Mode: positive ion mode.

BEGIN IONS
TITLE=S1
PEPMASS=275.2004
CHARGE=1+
81.070 122 C6H9+
85.065 78 C5H9O+
93.070 115 C7H9+
95.049 73 C6H7O+
95.086 192 C7H11+
99.044 113 C5H7O2+
105.070 136 C8H9+
107.085 133 C8H11+
109.101 161 C8H13+
119.085 169 C9H11+
121.101 171 C9H13+
131.086 102 C10H11+
133.101 199
145.101 220
147.116 155 C11H15+
159.080 85 C11H11O+
159.117 217 C12H15+
171.117 89 C13H15+
173.096 197 C12H13O+
173.133 223 C13H17+
175.149 93 C13H19+
183.117 106
187.112 160 C13H15O+ (loss of C5H12O)
197.133 82 C15H17+ (loss of C3H10O2)
199.147 181 C15H19+ (loss of C3H8O2)
201.127 149 C14H17O+ (loss of C4H10O)
201.164 500 C15H21+ (loss of C3H6O2)
215.144 197 C15H19O+ (loss of C3H8O)
215.179 164 C16H23+ (loss of C2H4O2)
217.160 83 C15H21O+ (loss of C3H6O)
225.163 77 C17H21+ (loss of CH6O2)
229.196 81 C17H25+ (loss of CH2O2)
243.139 118
243.175 149 C17H23O+ (loss of CH4O)
257.190 204 C18H25O+ (loss of H2O)
275.201 999 C18H27O2+ (precursor)
END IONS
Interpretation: The ion is C18H27O2+. Confidence 0.98. Retention 6.0 min.

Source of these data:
Source given for the study: environmental samples
Acquired on: Q Exactive
Preparation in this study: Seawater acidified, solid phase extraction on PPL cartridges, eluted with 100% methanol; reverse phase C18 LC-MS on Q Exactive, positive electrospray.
Sample metadata: method: C18 reverse phase, Q Exactive, positive ESI; extract: solid phase extraction (PPL), methanol; material: dissolved organic matter from seawater (PPL extract)
Dataset: Lab ETNP 2017 and 2018
Keywords: DOM, marine metabolomes
Repository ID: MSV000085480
